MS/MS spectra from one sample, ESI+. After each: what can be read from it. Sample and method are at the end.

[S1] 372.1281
>33% at m/z 163.039 [C9H7O3+], 221.044 [C11H9O5+], 265.070 [C13H13O6+], 283.081 [C13H15O7+ (loss of C3H7NO2)].
8-33% at m/z 117.054 [C5H9O3+], 149.023 [C8H5O3+], 207.065 [C11H11O4+].
Annotation: C16H22NO9+; most likely C16H18O9 as [M+NH4]+. No structure assigned. Elutes at 12.7 min.

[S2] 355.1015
>33% at m/z 163.039 [C9H7O3+], 221.044 [C11H9O5+].
8-33% at m/z 117.054 [C5H9O3+], 149.023 [C8H5O3+], 207.065 [C11H11O4+], 265.070 [C13H13O6+ (loss of C3H6O3)], 355.106.
<8% at m/z 283.080 [C13H15O7+ (loss of C3H4O2)], 309.185, 337.178.
Annotation: C16H19O9+; most likely C16H18O9 as [M+H]+. No structure assigned. Elutes at 12.8 min.

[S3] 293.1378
>33% at m/z 149.023 [C8H5O3+], 253.106 [C13H17O5+ (loss of C3H4)], 293.137 [precursor].
8-33% at m/z 189.054 [C11H9O3+], 253.071.
<8% at m/z 167.033 [C8H7O4+], 207.064 [C11H11O4+ (loss of C5H10O)].
Annotation: Tentative composition C16H21O5+. Elutes at 12.8 min.

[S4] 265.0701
>33% at m/z 149.023 [C8H5O3+], 163.039 [C9H7O3+], 221.044 [C11H9O5+ (loss of C2H4O)], 265.070 [precursor].
8-33% at m/z 207.065 [C11H11O4+ (loss of C2H2O2)].
<8% at m/z 135.044 [C8H7O2+], 193.049 [C10H9O4+ (loss of C3H4O2)], 207.028 [C10H7O5+ (loss of C3H6O)].
Annotation: Ion formula C13H13O6+; adduct and structure open. Elutes at 12.8 min.

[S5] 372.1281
>33% at m/z 163.039 [C9H7O3+], 221.044 [C11H9O5+], 265.070 [C13H13O6+], 283.081 [C13H15O7+ (loss of C3H7NO2)].
8-33% at m/z 117.054 [C5H9O3+], 149.023 [C8H5O3+], 207.065 [C11H11O4+].
Annotation: C16H22NO9+; most likely C16H18O9 as [M+NH4]+. No structure assigned. Elutes at 12.9 min.

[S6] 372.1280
>33% at m/z 163.039 [C9H7O3+], 221.044 [C11H9O5+], 265.070 [C13H13O6+], 283.081 [C13H15O7+ (loss of C3H7NO2)].
8-33% at m/z 117.054 [C5H9O3+], 149.023 [C8H5O3+], 207.065 [C11H11O4+].
Annotation: C16H22NO9+; most likely C16H18O9 as [M+NH4]+. No structure assigned. Elutes at 12.9 min.

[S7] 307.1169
>33% at m/z 189.054 [C11H9O3+], 249.075 [C13H13O5+ (loss of C3H6O)], 267.086 [C13H15O6+ (loss of C3H4)].
8-33% at m/z 149.023 [C8H5O3+], 307.117 [precursor].
Annotation: Tentative composition C16H19O6+. Elutes at 12.9 min.

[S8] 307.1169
>33% at m/z 189.054 [C11H9O3+], 249.075 [C13H13O5+ (loss of C3H6O)], 267.086 [C13H15O6+ (loss of C3H4)].
8-33% at m/z 149.023 [C8H5O3+], 307.117 [precursor].
Annotation: Tentative composition C16H19O6+. Elutes at 12.9 min.

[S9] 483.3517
>33% at m/z 59.049 [C3H7O+], 117.090 [C6H13O2+].
8-33% at m/z 115.075 [C6H11O2+].
<8% at m/z 57.033 [C3H5O+], 193.050, 255.084, 445.276, 446.282.
Annotation: [M+H]+ of C24H50O9. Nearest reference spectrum PPG (8), CC(O)COC(C)COC(C)COC(C)COC(C)COC(C)COC(C)COC(C)CO; the fit is partial, so an isomer is as likely. Class: Organooxygen compounds. Elutes at 12.9 min.

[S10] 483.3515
>33% at m/z 59.049 [C3H7O+], 117.090 [C6H13O2+].
8-33% at m/z 115.075 [C6H11O2+].
<8% at m/z 57.033 [C3H5O+], 99.079 [C6H11O+], 149.022, 193.047, 445.274, 446.282.
Annotation: Neutral formula C24H50O9 ([M+H]+); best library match PPG (8), SMILES CC(O)COC(C)COC(C)COC(C)COC(C)COC(C)COC(C)COC(C)CO. Elutes at 12.9 min.

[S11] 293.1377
>33% at m/z 149.023 [C8H5O3+], 189.054 [C11H9O3+], 253.106 [C13H17O5+ (loss of C3H4)], 293.137 [precursor].
8-33% at m/z 253.071.
<8% at m/z 167.033 [C8H7O4+], 207.065 [C11H11O4+ (loss of C5H10O)].
Annotation: Tentative composition C16H21O5+. Elutes at 12.9 min.

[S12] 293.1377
>33% at m/z 149.023 [C8H5O3+], 253.107 [C13H17O5+ (loss of C3H4)], 293.137 [precursor].
8-33% at m/z 189.054 [C11H9O3+], 253.072.
<8% at m/z 167.034 [C8H7O4+].
Annotation: Tentative composition C16H21O5+. Elutes at 13.0 min.

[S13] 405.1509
>33% at m/z 405.150 [precursor].
8-33% at m/z 305.099 [C14H18NaO6+], 333.130 [C16H22NaO6+ (loss of C3H4O2)].
<8% at m/z 107.085 [C8H11+], 121.101 [C9H13+], 151.074 [C9H11O2+], 159.116 [C12H15+], 171.117 [C13H15+], 281.152, 299.163.
Annotation: C19H26NaO8+; most likely C19H26O8 as [M+Na]+. No structure assigned. Elutes at 13.0 min.

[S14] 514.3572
>33% at m/z 59.049 [C3H7O+], 131.070 [C6H11O3+].
8-33% at m/z 103.075 [C5H11O2+].
<8% at m/z 117.091 [C6H13O2+].
Annotation: C24H52NO10+; most likely C24H48O10 as [M+NH4]+. No structure assigned. Elutes at 13.0 min.
Ranked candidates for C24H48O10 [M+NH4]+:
CC(O)COC(C)COC(C)COC(C)COC(C)COC(C)COC(C)COC(C)C(=O)O (in silico) 0.16
CC(O)COC(C)COC(C)COC(C)C(=O)OC(C)COC(C)COC(C)COC(C)CO 0.08
CC(O)COC(C)COC(C)COC(C)COC(C)COC(C)COC(C)COCCC(=O)O 0.04
not listed 0.72

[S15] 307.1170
>33% at m/z 149.023 [C8H5O3+], 189.054 [C11H9O3+], 249.075 [C13H13O5+ (loss of C3H6O)], 267.086 [C13H15O6+ (loss of C3H4)].
8-33% at m/z 307.117 [precursor].
<8% at m/z 250.079.
Annotation: Tentative composition C16H19O6+. Elutes at 13.0 min.

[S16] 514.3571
>33% at m/z 59.049 [C3H7O+], 131.070 [C6H11O3+].
8-33% at m/z 103.075 [C5H11O2+].
<8% at m/z 117.090 [C6H13O2+].
Annotation: C24H52NO10+; most likely C24H48O10 as [M+NH4]+. No structure assigned. Elutes at 13.0 min.
Ranked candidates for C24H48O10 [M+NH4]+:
CC(O)COC(C)COC(C)COC(C)COC(C)COC(C)COC(C)COC(C)C(=O)O (in silico) 0.16
CC(O)COC(C)COC(C)COC(C)C(=O)OC(C)COC(C)COC(C)COC(C)CO 0.08
CC(O)COC(C)COC(C)COC(C)COC(C)COC(C)COC(C)COCCC(=O)O 0.04
not listed 0.72

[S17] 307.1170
>33% at m/z 149.023 [C8H5O3+], 189.054 [C11H9O3+], 249.075 [C13H13O5+ (loss of C3H6O)], 267.086 [C13H15O6+ (loss of C3H4)].
8-33% at m/z 307.117 [precursor].
<8% at m/z 250.079.
Annotation: Tentative composition C16H19O6+. Elutes at 13.1 min.

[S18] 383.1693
>33% at m/z 149.023 [C8H5O3+], 189.054 [C11H9O3+], 207.065 [C11H11O4+], 249.075 [C13H13O5+], 253.106 [C13H17O5+], 267.086 [C13H15O6+], 293.138 [C16H21O5+ (loss of C3H6O3)], 307.117 [C16H19O6+ (loss of C3H8O2)].
8-33% at m/z 59.049 [C3H7O+].
<8% at m/z 167.033 [C8H7O4+].
Annotation: C19H27O8+; most likely C19H26O8 as [M+H]+. No structure assigned. Class: Benzene and substituted derivatives. Elutes at 13.1 min.

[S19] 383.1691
>33% at m/z 149.023 [C8H5O3+], 189.054 [C11H9O3+], 207.065 [C11H11O4+], 249.075 [C13H13O5+], 253.107 [C13H17O5+], 267.086 [C13H15O6+], 293.138 [C16H21O5+ (loss of C3H6O3)], 307.117 [C16H19O6+ (loss of C3H8O2)].
8-33% at m/z 59.049 [C3H7O+].
<8% at m/z 167.034 [C8H7O4+].
Annotation: C19H27O8+; most likely C19H26O8 as [M+H]+. No structure assigned. Class: Benzene and substituted derivatives. Elutes at 13.1 min.

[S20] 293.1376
>33% at m/z 149.023 [C8H5O3+], 253.107 [C13H17O5+ (loss of C3H4)].
8-33% at m/z 189.054 [C11H9O3+], 293.137 [precursor].
<8% at m/z 167.033 [C8H7O4+].
Annotation: Tentative composition C16H21O5+. Elutes at 13.1 min.

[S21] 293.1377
>33% at m/z 149.023 [C8H5O3+], 253.106 [C13H17O5+ (loss of C3H4)].
8-33% at m/z 189.054 [C11H9O3+], 293.137 [precursor].
<8% at m/z 167.034 [C8H7O4+].
Annotation: Tentative composition C16H21O5+. Elutes at 13.1 min.

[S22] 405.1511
>33% at m/z 405.151 [precursor].
8-33% at m/z 289.068 [C13H14NaO6+], 305.099 [C14H18NaO6+], 333.130 [C16H22NaO6+ (loss of C3H4O2)].
<8% at m/z 139.073 [C6H12NaO2+], 163.110 [C11H15O+], 290.073, 305.061 [C13H14NaO7+], 306.102, 334.134.
Annotation: C19H26NaO8+; most likely C19H26O8 as [M+Na]+. No structure assigned. Elutes at 13.1 min.

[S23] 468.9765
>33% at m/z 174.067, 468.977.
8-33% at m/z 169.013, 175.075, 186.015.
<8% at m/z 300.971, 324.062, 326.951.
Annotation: Unknown. Elutes at 13.1 min.

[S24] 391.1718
>33% at m/z 391.170 [precursor].
8-33% at m/z 149.023 [C8H5O3+].
<8% at m/z 139.073 [C6H12NaO2+], 145.100 [C11H13+], 197.094 [C12H14NaO+], 275.090, 285.146 [C16H22NaO3+], 305.061, 305.097, 359.145 [C18H24NaO6+ (loss of CH4O)].
Annotation: C19H28NaO7+; most likely C19H28O7 as [M+Na]+. No structure assigned. Class: Benzene and substituted derivatives. Elutes at 13.2 min.

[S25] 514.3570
>33% at m/z 59.049 [C3H7O+], 131.070 [C6H11O3+].
8-33% at m/z 103.075 [C5H11O2+].
<8% at m/z 117.090 [C6H13O2+].
Annotation: C24H52NO10+; most likely C24H48O10 as [M+NH4]+. No structure assigned. Elutes at 13.2 min.
Ranked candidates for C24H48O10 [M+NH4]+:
CC(O)COC(C)COC(C)COC(C)COC(C)COC(C)COC(C)COC(C)C(=O)O (in silico) 0.16
CC(O)COC(C)COC(C)COC(C)C(=O)OC(C)COC(C)COC(C)COC(C)CO 0.08
CC(O)COC(C)COC(C)COC(C)COC(C)COC(C)COC(C)COCCC(=O)O 0.04
not listed 0.72

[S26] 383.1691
>33% at m/z 149.023 [C8H5O3+], 249.075 [C13H13O5+], 267.086 [C13H15O6+], 307.117 [C16H19O6+ (loss of C3H8O2)].
8-33% at m/z 59.049 [C3H7O+], 167.033 [C8H7O4+], 189.054 [C11H9O3+], 207.065 [C11H11O4+].
<8% at m/z 221.080 [C12H13O4+], 253.106 [C13H17O5+].
Annotation: C19H27O8+; most likely C19H26O8 as [M+H]+. No structure assigned. Class: Benzene and substituted derivatives. Elutes at 13.2 min.

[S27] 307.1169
>33% at m/z 149.023 [C8H5O3+], 189.054 [C11H9O3+], 249.075 [C13H13O5+ (loss of C3H6O)], 267.086 [C13H15O6+ (loss of C3H4)].
8-33% at m/z 250.078, 307.117 [precursor].
<8% at m/z 150.026, 221.080 [C12H13O4+ (loss of C4H6O2)], 268.089.
Annotation: Tentative composition C16H19O6+. Elutes at 13.2 min.

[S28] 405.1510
>33% at m/z 333.130 [C16H22NaO6+ (loss of C3H4O2)], 405.152 [precursor].
8-33% at m/z 289.067 [C13H14NaO6+], 305.099 [C14H18NaO6+].
<8% at m/z 139.073 [C6H12NaO2+], 305.063 [C13H14NaO7+], 334.133.
Annotation: C19H26NaO8+; most likely C19H26O8 as [M+Na]+. No structure assigned. Elutes at 13.3 min.

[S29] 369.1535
>33% at m/z 117.054 [C5H9O3+], 149.023 [C8H5O3+], 163.038 [C9H7O3+], 193.049 [C10H9O4+], 253.106 [C13H17O5+], 279.122 [C15H19O5+ (loss of C3H6O3)].
8-33% at m/z 207.065 [C11H11O4+], 283.080 [C13H15O7+ (loss of C5H10O)].
<8% at m/z 59.049 [C3H7O+], 167.033 [C8H7O4+].
Annotation: C18H25O8+; most likely C18H24O8 as [M+H]+. No structure assigned. Class: Benzene and substituted derivatives. Elutes at 13.3 min.

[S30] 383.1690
>33% at m/z 149.023 [C8H5O3+], 167.034 [C8H7O4+], 253.107 [C13H17O5+].
8-33% at m/z 59.049 [C3H7O+], 131.070 [C6H11O3+], 185.044 [C8H9O5+], 207.065 [C11H11O4+], 293.138 [C16H21O5+ (loss of C3H6O3)].
<8% at m/z 69.070 [C5H9+], 79.054 [C6H7+].
Annotation: C19H27O8+; most likely C19H26O8 as [M+H]+. No structure assigned. Class: Benzene and substituted derivatives. Elutes at 13.4 min.

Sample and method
Source given for the study: environmental samples
Mass spectrometer: Q Exactive
Preparation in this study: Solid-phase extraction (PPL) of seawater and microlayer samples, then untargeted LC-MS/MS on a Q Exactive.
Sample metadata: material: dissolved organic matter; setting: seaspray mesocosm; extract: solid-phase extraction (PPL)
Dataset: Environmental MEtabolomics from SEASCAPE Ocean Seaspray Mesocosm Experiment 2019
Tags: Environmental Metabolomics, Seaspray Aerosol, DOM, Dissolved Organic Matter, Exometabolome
